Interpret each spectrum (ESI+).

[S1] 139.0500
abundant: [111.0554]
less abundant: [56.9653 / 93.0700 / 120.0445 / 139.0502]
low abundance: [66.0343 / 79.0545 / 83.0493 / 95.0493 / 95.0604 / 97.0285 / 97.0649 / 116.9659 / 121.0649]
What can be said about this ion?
C6H7N2O2+; most likely C6H6N2O2 as [M+H]+. No structure assigned. (p = 0.94). Eluted at 0.8 min.
Peak formulas, by exact mass: 139.0502: C6H7N2O2+ (precursor) | 111.0554: C5H7N2O+ (loss of CO) | 95.0604: C5H7N2+ (loss of CO2)

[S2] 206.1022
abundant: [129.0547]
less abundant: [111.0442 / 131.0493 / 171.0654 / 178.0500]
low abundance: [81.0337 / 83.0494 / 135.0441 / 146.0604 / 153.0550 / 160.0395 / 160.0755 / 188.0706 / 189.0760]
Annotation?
C8H16NO5+; most likely C8H12O5 as [M+NH4]+. No structure assigned. (p = 0.97). Eluted at 0.8 min.
Peak formulas, by exact mass: 189.0760: C8H13O5+ (loss of NH3) | 171.0654: C8H11O4+ (loss of H2O + NH3) | 135.0441: C8H7O2+ (loss of H9NO3) | 129.0547: C6H9O3+ (loss of C2H7NO2) | 111.0442: C6H7O2+ (loss of C2H9NO3)
Ranked candidates for C8H12O5 [M+NH4]+: 0.28 2-[(2S,5R)-5-(carboxymethyl)oxolan-2-yl]acetic acid, O=C(O)CC1CCC(CC(=O)O)O1 | 0.72 not listed

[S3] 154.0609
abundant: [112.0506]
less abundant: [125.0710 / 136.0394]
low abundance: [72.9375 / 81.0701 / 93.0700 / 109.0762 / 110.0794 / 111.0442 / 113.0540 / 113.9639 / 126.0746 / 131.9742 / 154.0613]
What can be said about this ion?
C6H8N3O2+; most likely C6H7N3O2 as [M+H]+. No structure assigned. (p = 0.94). Eluted at 0.6 min.
Peak formulas, by exact mass: 154.0613: C6H8N3O2+ (precursor) | 112.0506: C4H6N3O+ (loss of C2H2O)
Ranked candidates for C6H7N3O2 [M+H]+: 0.50 N-(2-oxo-1H-pyrimidin-6-yl)acetamide, CC(=O)Nc1ccnc(=O)[nH]1 | 0.50 not listed

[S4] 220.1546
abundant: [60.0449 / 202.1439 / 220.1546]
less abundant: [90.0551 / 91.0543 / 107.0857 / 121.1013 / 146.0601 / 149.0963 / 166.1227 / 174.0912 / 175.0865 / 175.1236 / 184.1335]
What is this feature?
Ion formula C10H22NO4+; adduct and structure open. (p = 0.99). Eluted at 1.0 min.
Peak formulas, by exact mass: 220.1546: C10H22NO4+ (precursor) | 202.1439: C10H20NO3+ (loss of H2O) | 184.1335: C10H18NO2+ (loss of 2 H2O) | 166.1227: C10H16NO+ (loss of 3 H2O) | 149.0963: C10H13O+ (loss of H9NO3) | 121.1013: C9H13+ (loss of CH9NO4) | 107.0857: C8H11+ (loss of C2H11NO4) | 91.0543: C7H7+ (loss of C3H15NO4) | 90.0551: C3H8NO2+ (loss of C7H14O2) | 60.0449: C2H6NO+ (loss of C8H16O3)

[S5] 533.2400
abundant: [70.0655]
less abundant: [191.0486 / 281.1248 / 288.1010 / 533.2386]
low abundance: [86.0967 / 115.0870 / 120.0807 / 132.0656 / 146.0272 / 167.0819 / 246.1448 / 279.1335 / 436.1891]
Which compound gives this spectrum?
C21H37N6O8S+; most likely C21H36N6O8S as [M+H]+. No structure assigned. (p = 0.98). Eluted at 0.7 min.
Peak formulas, by exact mass: 533.2386: C21H37N6O8S+ (precursor) | 279.1335: C14H19N2O4+ | 246.1448: C10H20N3O4+ | 167.0819: C8H11N2O2+ | 146.0272: C5H8NO2S+ | 132.0656: C5H10NO3+ | 120.0807: C8H10N+ | 115.0870: C5H11N2O+ | 86.0967: C5H12N+ | 70.0655: C4H8N+

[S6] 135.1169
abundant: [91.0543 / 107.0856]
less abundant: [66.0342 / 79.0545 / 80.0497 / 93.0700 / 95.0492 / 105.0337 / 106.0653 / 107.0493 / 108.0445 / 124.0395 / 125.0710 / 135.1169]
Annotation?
Ion formula C10H15+; adduct and structure open. Possibly formed in the source. (p = 0.99). Eluted at 0.7 min.
Peak formulas, by exact mass: 135.1169: C10H15+ (precursor) | 107.0856: C8H11+ (loss of C2H4) | 93.0700: C7H9+ (loss of C3H6) | 91.0543: C7H7+ (loss of C3H8) | 79.0545: C6H7+ (loss of C4H8)

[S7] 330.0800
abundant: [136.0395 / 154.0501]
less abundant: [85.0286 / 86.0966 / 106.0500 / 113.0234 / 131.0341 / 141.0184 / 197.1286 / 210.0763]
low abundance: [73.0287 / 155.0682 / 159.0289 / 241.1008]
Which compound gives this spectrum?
C13H16NO9+; most likely C13H15NO9 as [M+H]+. No structure assigned. (p = 0.94). Eluted at 1.0 min.
Peak formulas, by exact mass: 210.0763: C10H12NO4+ (loss of C3H4O5) | 159.0289: C6H7O5+ (loss of C7H9NO4) | 154.0501: C7H8NO3+ (loss of C6H8O6) | 141.0184: C6H5O4+ (loss of C7H11NO5) | 136.0395: C7H6NO2+ (loss of C6H10O7) | 131.0341: C5H7O4+ (loss of C8H9NO5) | 113.0234: C5H5O3+ | 106.0500: C3H8NO3+ | 86.0966: C5H12N+ | 85.0286: C4H5O2+ | 73.0287: C3H5O2+

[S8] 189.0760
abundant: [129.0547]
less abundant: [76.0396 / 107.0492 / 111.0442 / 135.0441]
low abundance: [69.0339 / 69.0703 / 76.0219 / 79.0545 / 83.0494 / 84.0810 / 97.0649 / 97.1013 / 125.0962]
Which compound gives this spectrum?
Ion formula C8H13O5+; adduct and structure open. (p = 1.00). Eluted at 0.7 min.
Peak formulas, by exact mass: 135.0441: C8H7O2+ (loss of 3 H2O) | 129.0547: C6H9O3+ (loss of C2H4O2) | 111.0442: C6H7O2+ (loss of C2H6O3) | 107.0492: C7H7O+ (loss of CH6O4) | 97.0649: C6H9O+ (loss of C2H4O4) | 83.0494: C5H7O+ (loss of C3H6O4) | 79.0545: C6H7+ (loss of C2H6O5) | 69.0703: C5H9+ (loss of C3H4O5) | 69.0339: C4H5O+ (loss of C4H8O4)

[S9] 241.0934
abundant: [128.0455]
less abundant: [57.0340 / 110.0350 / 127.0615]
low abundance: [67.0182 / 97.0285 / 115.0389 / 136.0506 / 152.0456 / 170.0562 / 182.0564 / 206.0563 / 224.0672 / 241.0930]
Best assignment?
Level 3: related to the [M+H]+ ion of Acadesine, NC(=O)c1ncn(C2OC(CO)C(O)C2O)c1N, with -H2O (-18.0106 Da). Ion formula C9H13N4O4+. The formula is firmer than the structure. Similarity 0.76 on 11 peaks. Eluted at 0.5 min.
Peak formulas, by exact mass: 241.0930: C9H13N4O4+ (precursor) | 224.0672: C9H10N3O4+ (loss of NH3) | 206.0563: C9H8N3O3+ (loss of H2O + NH3) | 170.0562: C6H8N3O3+ (loss of C3H5NO) | 152.0456: C6H6N3O2+ (loss of C3H7NO2) | 136.0506: C6H6N3O+ (loss of C3H7NO3) | 128.0455: C4H6N3O2+ (loss of C5H7NO2) | 127.0615: C4H7N4O+ (loss of C5H6O3) | 115.0389: C5H7O3+ (loss of C4H6N4O) | 110.0350: C4H4N3O+ (loss of C5H9NO3) | 97.0285: C5H5O2+ (loss of C4H8N4O2) | 67.0182: C4H3O+ (loss of C5H10N4O3) | 57.0340: C3H5O+ (loss of C6H8N4O3)

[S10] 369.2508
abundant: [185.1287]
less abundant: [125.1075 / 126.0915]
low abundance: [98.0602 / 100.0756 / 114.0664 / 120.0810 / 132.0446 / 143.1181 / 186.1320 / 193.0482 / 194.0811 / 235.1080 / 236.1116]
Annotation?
Ion formula C18H33N4O4+; adduct and structure open. (p = 0.95). Eluted at 0.8 min.
Peak formulas, by exact mass: 185.1287: C9H17N2O2+ (loss of C9H16N2O2) | 143.1181: C7H15N2O+ | 126.0915: C7H12NO+ | 125.1075: C7H13N2+ | 120.0810: C8H10N+

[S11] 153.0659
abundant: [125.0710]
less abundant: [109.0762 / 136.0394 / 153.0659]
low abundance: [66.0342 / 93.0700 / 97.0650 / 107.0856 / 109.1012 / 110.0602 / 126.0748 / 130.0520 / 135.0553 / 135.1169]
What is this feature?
C7H9N2O2+; most likely C7H8N2O2 as [M+H]+. No structure assigned. (p = 0.91). Eluted at 0.7 min.
Peak formulas, by exact mass: 153.0659: C7H9N2O2+ (precursor) | 136.0394: C7H6NO2+ (loss of NH3) | 125.0710: C6H9N2O+ (loss of CO) | 110.0602: C6H8NO+ (loss of HNCO) | 109.0762: C6H9N2+ (loss of CO2) | 66.0342: C4H4N+ (loss of C3H5NO2)

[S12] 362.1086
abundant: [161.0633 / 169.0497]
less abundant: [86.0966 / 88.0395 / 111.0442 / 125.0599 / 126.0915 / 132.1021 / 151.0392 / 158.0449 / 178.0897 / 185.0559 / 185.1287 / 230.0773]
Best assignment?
Ion formula C14H20NO10+; adduct and structure open. (p = 0.99). Eluted at 0.7 min.
Peak formulas, by exact mass: 169.0497: C8H9O4+ (loss of C6H11NO6) | 158.0449: C6H8NO4+ | 151.0392: C8H7O3+ | 125.0599: C7H9O2+ | 111.0442: C6H7O2+

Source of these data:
Organism or sample type: Homo sapiens
Mass spectrometer: Q Exactive
Preparation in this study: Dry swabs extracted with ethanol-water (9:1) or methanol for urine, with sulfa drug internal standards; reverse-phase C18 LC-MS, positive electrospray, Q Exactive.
Clinical group: healthy
Material: urine
Extract: methanol
Method: C18 positive ESI, Q Exactive
Dataset: Amerindians UrbanizationGradient
